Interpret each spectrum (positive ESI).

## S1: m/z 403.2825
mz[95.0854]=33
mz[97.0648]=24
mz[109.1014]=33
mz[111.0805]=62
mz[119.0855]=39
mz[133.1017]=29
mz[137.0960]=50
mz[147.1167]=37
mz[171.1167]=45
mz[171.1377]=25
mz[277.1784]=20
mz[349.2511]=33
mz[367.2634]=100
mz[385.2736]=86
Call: Ion formula C25H39O4+; adduct and structure open. Class: Steroids and steroid derivatives. Confidence 1.00. It comes off at 5.1 min.
Assigned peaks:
  95.0854: C7H11+
  97.0648: C6H9O+
  109.1014: C8H13+
  111.0805: C7H11O+
  119.0855: C9H11+
  133.1017: C10H13+
  137.0960: C9H13O+
  147.1167: C11H15+
  171.1167: C13H15+
  171.1377: C10H19O2+
  349.2511: C25H33O+ (3 H2O lost)
  367.2634: C25H35O2+ (2 H2O lost)
  385.2736: C25H37O3+ (H2O lost)

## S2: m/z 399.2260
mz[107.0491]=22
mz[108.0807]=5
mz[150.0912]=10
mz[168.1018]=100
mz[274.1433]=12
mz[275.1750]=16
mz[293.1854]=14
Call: C23H31N2O4+; most likely C23H30N2O4 as [M+H]+. No structure assigned. Confidence 0.85. It comes off at 4.8 min.
Assigned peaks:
  107.0491: C7H7O+
  108.0807: C7H10N+
  150.0912: C9H12NO+
  168.1018: C9H14NO2+
  274.1433: C16H20NO3+
  275.1750: C16H23N2O2+
  293.1854: C16H25N2O3+

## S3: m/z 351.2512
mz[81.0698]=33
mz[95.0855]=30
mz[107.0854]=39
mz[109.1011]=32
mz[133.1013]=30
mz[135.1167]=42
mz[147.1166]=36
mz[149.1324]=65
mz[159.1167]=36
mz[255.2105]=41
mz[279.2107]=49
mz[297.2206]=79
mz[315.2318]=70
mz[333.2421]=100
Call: Level 3: related to the [M+H-H2O]+ ion of aphidicolin, CC1(CO)C(O)CCC2(C)C1CCC1CC3CC12CCC3(O)CO, with +CH2O (+30.0106 Da). Ion formula C21H35O4+. The scaffold is a hypothesis. It comes off at 4.9 min.
Assigned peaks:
  81.0698: C6H9+
  95.0855: C7H11+
  107.0854: C8H11+
  109.1011: C8H13+
  133.1013: C10H13+
  135.1167: C10H15+
  147.1166: C11H15+
  149.1324: C11H17+
  159.1167: C12H15+
  255.2105: C19H27+ (C2H8O4 lost)
  297.2206: C21H29O+ (3 H2O lost)
  315.2318: C21H31O2+ (2 H2O lost)
  333.2421: C21H33O3+ (H2O lost)

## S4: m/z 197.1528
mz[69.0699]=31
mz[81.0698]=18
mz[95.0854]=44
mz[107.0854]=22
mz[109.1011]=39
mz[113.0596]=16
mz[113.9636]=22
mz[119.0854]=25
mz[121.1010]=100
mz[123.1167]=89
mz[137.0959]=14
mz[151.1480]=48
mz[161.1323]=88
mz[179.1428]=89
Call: Ion formula C12H21O2+; adduct and structure open. Confidence 1.00. It comes off at 5.1 min.
Assigned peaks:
  69.0699: C5H9+
  81.0698: C6H9+
  95.0854: C7H11+
  107.0854: C8H11+ (C4H10O2 lost)
  109.1011: C8H13+ (C4H8O2 lost)
  113.0596: C6H9O2+ (C6H12 lost)
  119.0854: C9H11+ (C3H10O2 lost)
  121.1010: C9H13+ (C3H8O2 lost)
  123.1167: C9H15+ (C3H6O2 lost)
  137.0959: C9H13O+ (C3H8O lost)
  151.1480: C11H19+ (CH2O2 lost)
  161.1323: C12H17+ (2 H2O lost)
  179.1428: C12H19O+ (H2O lost)

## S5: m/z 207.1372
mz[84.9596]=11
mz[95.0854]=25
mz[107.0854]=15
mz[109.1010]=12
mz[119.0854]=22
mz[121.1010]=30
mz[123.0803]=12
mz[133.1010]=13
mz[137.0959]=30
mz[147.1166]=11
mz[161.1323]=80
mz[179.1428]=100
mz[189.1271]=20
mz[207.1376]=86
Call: Ion formula C13H19O2+; adduct and structure open. Confidence 1.00. It comes off at 5.1 min.
Assigned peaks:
  95.0854: C7H11+
  107.0854: C8H11+
  109.1010: C8H13+ (C5H6O2 lost)
  119.0854: C9H11+ (C4H8O2 lost)
  121.1010: C9H13+ (C4H6O2 lost)
  123.0803: C8H11O+ (C5H8O lost)
  133.1010: C10H13+ (C3H6O2 lost)
  137.0959: C9H13O+ (C4H6O lost)
  147.1166: C11H15+ (C2H4O2 lost)
  161.1323: C12H17+ (CH2O2 lost)
  179.1428: C12H19O+ (CO lost)
  189.1271: C13H17O+ (H2O lost)
  207.1376: precursor

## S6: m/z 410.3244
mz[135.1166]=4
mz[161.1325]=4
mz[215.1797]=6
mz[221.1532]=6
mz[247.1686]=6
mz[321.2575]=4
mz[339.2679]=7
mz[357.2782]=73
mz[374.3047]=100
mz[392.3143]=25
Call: Ion formula C24H44NO4+; adduct and structure open. Confidence 0.99. It comes off at 4.9 min.
Assigned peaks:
  135.1166: C10H15+
  161.1325: C12H17+
  215.1797: C16H23+
  221.1532: C14H21O2+
  321.2575: C24H33+ (H11NO4 lost)
  339.2679: C24H35O+ (H9NO3 lost)
  357.2782: C24H37O2+ (2 H2O + NH3 lost)
  374.3047: C24H40NO2+ (2 H2O lost)
  392.3143: C24H42NO3+ (H2O lost)

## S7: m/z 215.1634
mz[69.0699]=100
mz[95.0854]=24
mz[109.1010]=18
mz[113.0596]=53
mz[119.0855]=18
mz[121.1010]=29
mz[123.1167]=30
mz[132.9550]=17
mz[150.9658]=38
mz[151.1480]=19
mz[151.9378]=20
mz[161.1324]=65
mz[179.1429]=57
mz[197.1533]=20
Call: Ion formula C12H23O3+; adduct and structure open. Confidence 1.00. It comes off at 4.8 min.
Assigned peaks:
  69.0699: C5H9+
  95.0854: C7H11+
  109.1010: C8H13+
  113.0596: C6H9O2+
  119.0855: C9H11+ (C3H12O3 lost)
  121.1010: C9H13+ (C3H10O3 lost)
  123.1167: C9H15+ (C3H8O3 lost)
  151.1480: C11H19+ (CH2O2 + H2O lost)
  161.1324: C12H17+ (3 H2O lost)
  179.1429: C12H19O+ (2 H2O lost)
  197.1533: C12H21O2+ (H2O lost)

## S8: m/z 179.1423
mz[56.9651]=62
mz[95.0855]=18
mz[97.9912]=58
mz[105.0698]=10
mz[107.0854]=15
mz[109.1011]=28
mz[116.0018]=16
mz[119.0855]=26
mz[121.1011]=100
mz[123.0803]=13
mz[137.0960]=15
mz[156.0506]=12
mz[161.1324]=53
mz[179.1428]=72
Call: Ion formula C12H19O+; adduct and structure open. Confidence 1.00. It comes off at 5.0 min.
Assigned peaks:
  95.0855: C7H11+ (C5H8O lost)
  105.0698: C8H9+ (C4H10O lost)
  107.0854: C8H11+ (C4H8O lost)
  109.1011: C8H13+ (C4H6O lost)
  119.0855: C9H11+ (C3H8O lost)
  121.1011: C9H13+ (C3H6O lost)
  123.0803: C8H11O+ (C4H8 lost)
  137.0960: C9H13O+ (C3H6 lost)
  161.1324: C12H17+ (H2O lost)
  179.1428: precursor

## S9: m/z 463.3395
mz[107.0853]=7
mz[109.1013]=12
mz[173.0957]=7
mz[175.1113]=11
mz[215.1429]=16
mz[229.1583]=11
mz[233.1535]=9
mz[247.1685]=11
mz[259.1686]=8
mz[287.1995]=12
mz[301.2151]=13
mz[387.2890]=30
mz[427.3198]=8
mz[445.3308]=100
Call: Ion formula C28H47O5+; adduct and structure open. Confidence 0.98. It comes off at 5.1 min.
Assigned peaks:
  107.0853: C8H11+
  109.1013: C8H13+
  173.0957: C12H13O+
  175.1113: C12H15O+
  215.1429: C15H19O+
  229.1583: C16H21O+
  233.1535: C15H21O2+
  247.1685: C16H23O2+
  259.1686: C17H23O2+
  287.1995: C19H27O2+
  301.2151: C20H29O2+
  387.2890: C25H39O3+ (C3H8O2 lost)
  427.3198: C28H43O3+ (2 H2O lost)
  445.3308: C28H45O4+ (H2O lost)

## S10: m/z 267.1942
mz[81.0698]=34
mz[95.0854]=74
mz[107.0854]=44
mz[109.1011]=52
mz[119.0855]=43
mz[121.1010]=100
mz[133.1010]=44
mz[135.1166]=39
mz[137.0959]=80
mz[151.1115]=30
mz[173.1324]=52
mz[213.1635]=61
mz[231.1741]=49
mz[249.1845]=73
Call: Ion formula C16H27O3+; adduct and structure open. Confidence 1.00. It comes off at 5.0 min.
Assigned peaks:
  81.0698: C6H9+
  95.0854: C7H11+
  107.0854: C8H11+
  109.1011: C8H13+
  119.0855: C9H11+
  121.1010: C9H13+
  133.1010: C10H13+
  135.1166: C10H15+
  137.0959: C9H13O+
  151.1115: C10H15O+
  173.1324: C13H17+ (C3H10O3 lost)
  213.1635: C16H21+ (3 H2O lost)
  231.1741: C16H23O+ (2 H2O lost)
  249.1845: C16H25O2+ (H2O lost)

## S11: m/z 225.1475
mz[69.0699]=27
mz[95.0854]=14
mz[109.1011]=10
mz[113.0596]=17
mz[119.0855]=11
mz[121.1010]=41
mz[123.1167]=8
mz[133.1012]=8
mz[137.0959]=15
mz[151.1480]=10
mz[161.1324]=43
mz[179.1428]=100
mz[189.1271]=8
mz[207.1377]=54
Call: C13H21O3+; most likely C13H20O3 as [M+H]+. No structure assigned. Confidence 0.78. It comes off at 5.1 min.
Assigned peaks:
  69.0699: C5H9+
  95.0854: C7H11+
  109.1011: C8H13+
  113.0596: C6H9O2+
  119.0855: C9H11+
  121.1010: C9H13+
  123.1167: C9H15+
  133.1012: C10H13+ (C3H8O3 lost)
  137.0959: C9H13O+ (C4H8O2 lost)
  151.1480: C11H19+ (C2H2O3 lost)
  161.1324: C12H17+ (CH2O2 + H2O lost)
  179.1428: C12H19O+ (CH2O2 lost)
  189.1271: C13H17O+ (2 H2O lost)
  207.1377: C13H19O2+ (H2O lost)

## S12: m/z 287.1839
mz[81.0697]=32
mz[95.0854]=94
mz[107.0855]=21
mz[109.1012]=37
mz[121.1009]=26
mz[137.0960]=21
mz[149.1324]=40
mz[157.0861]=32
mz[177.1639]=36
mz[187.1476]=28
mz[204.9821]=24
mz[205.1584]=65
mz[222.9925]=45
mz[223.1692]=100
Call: C15H27O5+; most likely C15H26O5 as [M+H]+. No structure assigned. Confidence 0.93. It comes off at 4.9 min.
Assigned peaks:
  81.0697: C6H9+
  95.0854: C7H11+
  107.0855: C8H11+
  109.1012: C8H13+
  121.1009: C9H13+
  137.0960: C9H13O+
  149.1324: C11H17+
  157.0861: C8H13O3+
  177.1639: C13H21+
  187.1476: C14H19+
  205.1584: C14H21O+ (CH6O4 lost)
  223.1692: C14H23O2+ (CH2O2 + H2O lost)

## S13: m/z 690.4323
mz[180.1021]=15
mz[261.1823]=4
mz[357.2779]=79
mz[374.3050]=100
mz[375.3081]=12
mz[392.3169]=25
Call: Not annotated. It comes off at 4.9 min.

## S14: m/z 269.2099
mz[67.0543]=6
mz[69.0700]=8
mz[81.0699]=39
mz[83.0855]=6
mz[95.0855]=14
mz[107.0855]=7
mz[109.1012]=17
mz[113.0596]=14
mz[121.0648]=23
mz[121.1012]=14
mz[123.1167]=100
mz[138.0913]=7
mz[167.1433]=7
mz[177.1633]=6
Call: Ion formula C16H29O3+; adduct and structure open. Confidence 0.97. It comes off at 4.8 min.
Possible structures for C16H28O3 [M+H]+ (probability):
  NP45, CC1(C)CCCC2(C)C1CCC(C)(O)C2CC(=O)O: 0.08
  COC(=O)C=C(C)CCC1C(C)(C)CCCC1(C)O: 0.03
  none of these: 0.89
Assigned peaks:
  67.0543: C5H7+
  69.0700: C5H9+
  81.0699: C6H9+
  83.0855: C6H11+
  95.0855: C7H11+
  107.0855: C8H11+
  109.1012: C8H13+
  113.0596: C6H9O2+
  121.0648: C8H9O+
  121.1012: C9H13+
  123.1167: C9H15+
  167.1433: C11H19O+
  177.1633: C13H21+ (C3H8O3 lost)

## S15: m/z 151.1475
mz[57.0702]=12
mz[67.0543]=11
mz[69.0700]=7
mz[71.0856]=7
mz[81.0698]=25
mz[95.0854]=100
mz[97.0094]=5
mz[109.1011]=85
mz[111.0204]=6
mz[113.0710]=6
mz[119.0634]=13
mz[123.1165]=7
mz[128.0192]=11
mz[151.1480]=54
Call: Ion formula C11H19+; adduct and structure open. Confidence 1.00. It comes off at 5.2 min.
Assigned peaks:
  57.0702: C4H9+ (C7H10 lost)
  67.0543: C5H7+ (C6H12 lost)
  69.0700: C5H9+ (C6H10 lost)
  71.0856: C5H11+ (C6H8 lost)
  81.0698: C6H9+ (C5H10 lost)
  95.0854: C7H11+ (C4H8 lost)
  109.1011: C8H13+ (C3H6 lost)
  123.1165: C9H15+ (C2H4 lost)
  151.1480: precursor

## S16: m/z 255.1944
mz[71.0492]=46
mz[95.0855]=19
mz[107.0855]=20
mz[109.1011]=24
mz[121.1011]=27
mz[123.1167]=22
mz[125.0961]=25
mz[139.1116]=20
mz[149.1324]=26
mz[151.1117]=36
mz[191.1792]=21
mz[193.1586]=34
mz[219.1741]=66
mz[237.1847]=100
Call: Ion formula C15H27O3+; adduct and structure open. Confidence 1.00. It comes off at 4.8 min.
Assigned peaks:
  71.0492: C4H7O+
  95.0855: C7H11+
  107.0855: C8H11+
  109.1011: C8H13+
  121.1011: C9H13+
  123.1167: C9H15+
  125.0961: C8H13O+
  139.1116: C9H15O+
  149.1324: C11H17+
  151.1117: C10H15O+
  191.1792: C14H23+ (CH2O2 + H2O lost)
  193.1586: C13H21O+ (C2H6O2 lost)
  219.1741: C15H23O+ (2 H2O lost)
  237.1847: C15H25O2+ (H2O lost)

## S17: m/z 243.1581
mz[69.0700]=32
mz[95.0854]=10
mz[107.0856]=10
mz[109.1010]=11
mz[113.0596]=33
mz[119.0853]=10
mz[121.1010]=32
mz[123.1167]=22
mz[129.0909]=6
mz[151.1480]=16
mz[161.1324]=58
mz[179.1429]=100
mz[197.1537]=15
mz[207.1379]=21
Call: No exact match. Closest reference: FA 12:2;O2 ([M+H]+ 229.1434), shifted by +14.0157 (+CH2). Formula C13H22O4, [M+H]+. Treat the relationship as a lead only. It comes off at 5.0 min.
Assigned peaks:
  69.0700: C5H9+
  95.0854: C7H11+
  107.0856: C8H11+
  109.1010: C8H13+
  113.0596: C6H9O2+
  119.0853: C9H11+
  121.1010: C9H13+
  123.1167: C9H15+
  151.1480: C11H19+ (C2H4O4 lost)
  161.1324: C12H17+ (CH6O4 lost)
  179.1429: C12H19O+ (CH2O2 + H2O lost)
  197.1537: C12H21O2+ (CH2O2 lost)
  207.1379: C13H19O2+ (2 H2O lost)

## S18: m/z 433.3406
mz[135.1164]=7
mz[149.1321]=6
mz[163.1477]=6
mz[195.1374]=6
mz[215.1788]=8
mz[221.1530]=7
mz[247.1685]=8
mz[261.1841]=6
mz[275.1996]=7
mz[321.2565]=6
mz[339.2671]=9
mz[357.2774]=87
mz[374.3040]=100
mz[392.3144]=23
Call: Ion formula C26H45N2O3+; adduct and structure open. This ion alone may not settle the call. Confidence 0.91. It comes off at 4.9 min.
Assigned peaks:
  135.1164: C10H15+
  149.1321: C11H17+
  163.1477: C12H19+
  195.1374: C12H19O2+
  215.1788: C16H23+
  221.1530: C14H21O2+
  247.1685: C16H23O2+
  261.1841: C17H25O2+
  275.1996: C18H27O2+
  321.2565: C24H33+
  339.2671: C24H35O+ (C2H10N2O2 lost)
  357.2774: C24H37O2+ (C2H8N2O lost)
  374.3040: C24H40NO2+ (C2H5NO lost)
  392.3144: C24H42NO3+ (C2H3N lost)

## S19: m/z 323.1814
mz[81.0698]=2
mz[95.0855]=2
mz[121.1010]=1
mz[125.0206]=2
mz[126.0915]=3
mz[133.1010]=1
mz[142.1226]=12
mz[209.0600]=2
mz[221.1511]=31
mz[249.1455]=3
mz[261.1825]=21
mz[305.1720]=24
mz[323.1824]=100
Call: C16H28NaO5+; most likely C16H28O5 as [M+Na]+. No structure assigned. Confidence 0.97. It comes off at 4.8 min.
Assigned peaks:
  81.0698: C6H9+
  95.0855: C7H11+
  121.1010: C9H13+
  125.0206: C4H6NaO3+
  133.1010: C10H13+
  221.1511: C12H22NaO2+
  249.1455: C13H22NaO3+ (C3H6O2 lost)
  261.1825: C15H26NaO2+ (CH2O3 lost)
  305.1720: C16H26NaO4+ (H2O lost)
  323.1824: precursor

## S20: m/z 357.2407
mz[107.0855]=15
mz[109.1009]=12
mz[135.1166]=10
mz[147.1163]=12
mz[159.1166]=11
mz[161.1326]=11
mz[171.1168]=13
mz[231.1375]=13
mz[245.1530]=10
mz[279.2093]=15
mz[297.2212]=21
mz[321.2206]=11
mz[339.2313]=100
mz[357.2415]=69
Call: Level 3: related to the [M+H-2H2O]+ ion of Muricholic acid, CC(CCC(=O)O)C1CCC2C3C(O)C(O)C4CC(O)CCC4(C)C3CCC12C, with -CH4 (-16.0313 Da). That gives C23H33O3+. The formula is firmer than the structure. It comes off at 5.0 min.
Assigned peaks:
  107.0855: C8H11+
  109.1009: C8H13+
  135.1166: C10H15+
  147.1163: C11H15+
  159.1166: C12H15+
  161.1326: C12H17+
  171.1168: C13H15+
  245.1530: C16H21O2+
  321.2206: C23H29O+ (2 H2O lost)
  339.2313: C23H31O2+ (H2O lost)
  357.2415: precursor

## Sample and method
Organism: Felis chaus
Mass spectrometer: Q Exactive
Preparation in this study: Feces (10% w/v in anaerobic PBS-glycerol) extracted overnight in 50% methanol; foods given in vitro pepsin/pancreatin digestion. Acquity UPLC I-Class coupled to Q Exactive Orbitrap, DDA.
Material: feces
Method: LC-MS/MS, Q Exactive, DDA
Extract: 50% methanol
Title: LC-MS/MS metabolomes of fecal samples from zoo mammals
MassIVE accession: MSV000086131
